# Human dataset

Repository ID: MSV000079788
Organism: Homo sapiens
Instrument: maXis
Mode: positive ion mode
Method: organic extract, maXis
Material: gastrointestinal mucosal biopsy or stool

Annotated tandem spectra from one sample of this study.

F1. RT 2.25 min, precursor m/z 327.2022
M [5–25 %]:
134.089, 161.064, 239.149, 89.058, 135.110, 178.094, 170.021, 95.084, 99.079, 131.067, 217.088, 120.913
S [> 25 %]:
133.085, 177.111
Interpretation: C14H30O8, seen as [M+H]+; assigned to heptaethylene glycol, OCCOCCOCCOCCOCCOCCOCCO. Confidence 1.00.
Structure candidates for C14H30O8 [M+H]+, most likely first: heptaethylene glycol, OCCOCCOCCOCCOCCOCCOCCO, p=1.00; other, p=0.00
Assigned peaks: 239.149 C10H23O6+ (piece *OCCOCCOCCOCCOCCO); 177.111 C8H17O4+ (piece *CCOCCOCCOCCO); 133.085 C6H13O3+ (piece *CCOCCOCCO); 99.079 C6H11O+; 95.084 C7H11+

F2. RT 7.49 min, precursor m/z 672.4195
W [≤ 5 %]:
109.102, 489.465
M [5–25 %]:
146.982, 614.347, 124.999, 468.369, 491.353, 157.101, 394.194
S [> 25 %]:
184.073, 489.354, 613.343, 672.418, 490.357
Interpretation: Composition C33H64NNaO9P+; not identified further. Likely class: Glycerophospholipids. Confidence 0.99.
Assigned peaks: 672.418 precursor; 613.343 C30H55NaO9P+; 468.369 C27H50NO5+; 394.194 C15H34NNaO7P+; 157.101 C12H13+; 146.982 C2H5NaO4P+

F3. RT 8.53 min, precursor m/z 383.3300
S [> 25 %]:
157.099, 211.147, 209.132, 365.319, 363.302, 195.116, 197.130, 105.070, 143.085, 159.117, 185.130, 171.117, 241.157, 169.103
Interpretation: Best ion formula, uncertain: C27H43O+. Confidence 0.90.
Assigned peaks: 365.319 C27H41+; 241.157 C17H21O+; 211.147 C16H19+; 209.132 C16H17+; 197.130 C15H17+; 195.116 C15H15+; 185.130 C14H17+; 171.117 C13H15+; 159.117 C12H15+; 157.099 C12H13+; 143.085 C11H11+; 105.070 C8H9+

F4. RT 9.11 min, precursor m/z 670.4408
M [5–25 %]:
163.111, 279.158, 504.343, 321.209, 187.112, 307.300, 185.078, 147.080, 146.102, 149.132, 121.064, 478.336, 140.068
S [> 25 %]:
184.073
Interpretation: [M+H]+ of PC 28:4, C36H64NO8P (rule-based lipid annotation).
Assigned peaks: 307.300 C21H39O+; 279.158 C16H23O4+; 187.112 C13H15O+; 163.111 C11H15O+; 149.132 C11H17+; 147.080 C10H11O+; 121.064 C8H9O+

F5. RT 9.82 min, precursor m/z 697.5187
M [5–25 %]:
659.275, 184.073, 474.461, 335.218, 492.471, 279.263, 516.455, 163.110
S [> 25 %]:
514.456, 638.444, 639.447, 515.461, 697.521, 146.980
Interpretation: Likely formula C37H75N2O6P ([M+Na]+, ion C37H75N2NaO6P+). Confidence 0.95.
Assigned peaks: 697.521 precursor; 639.447 C33H65N2NaO6P+; 638.444 C34H66NNaO6P+; 279.263 C17H36NaO+

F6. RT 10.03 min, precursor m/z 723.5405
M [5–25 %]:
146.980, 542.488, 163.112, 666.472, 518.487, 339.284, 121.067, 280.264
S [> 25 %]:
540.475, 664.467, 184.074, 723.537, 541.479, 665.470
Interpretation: Likely formula C39H77N2O6P ([M+Na]+, ion C39H77N2NaO6P+). Likely class: Sphingolipids. Confidence 0.93.
Assigned peaks: 723.537 precursor; 664.467 C36H68NNaO6P+; 339.284 C19H40NaO3+; 280.264 C18H34NO+; 163.112 C11H15O+

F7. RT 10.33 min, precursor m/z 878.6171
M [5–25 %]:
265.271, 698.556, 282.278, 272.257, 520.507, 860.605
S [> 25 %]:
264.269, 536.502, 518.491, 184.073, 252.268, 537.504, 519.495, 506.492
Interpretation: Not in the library, but it fragments like Hex2Cer 34:1;O2 offset by +15.9949 = +O. That gives C46H87NO14 ([M+H]+). Likely change: an extra oxygen (hydroxylated or oxidized form). Treat the relationship as a lead only.
Assigned peaks: 860.605 C46H86NO13+; 698.556 C40H76NO8+; 536.502 C34H66NO3+; 520.507 C34H66NO2+; 518.491 C34H64NO2+; 506.492 C33H64NO2+; 282.278 C18H36NO+; 272.257 C16H34NO2+; 264.269 C18H34N+; 252.268 C17H34N+

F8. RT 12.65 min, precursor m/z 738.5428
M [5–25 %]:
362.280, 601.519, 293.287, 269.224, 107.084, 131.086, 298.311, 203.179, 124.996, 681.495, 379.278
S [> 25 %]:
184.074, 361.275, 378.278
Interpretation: Composition C42H77NO7P+; not identified further. Likely class: Glycerophospholipids. Confidence 1.00.
Assigned peaks: 601.519 C39H69O4+; 298.311 C19H40NO+; 269.224 C20H29+; 203.179 C15H23+; 131.086 C10H11+; 107.084 C8H11+
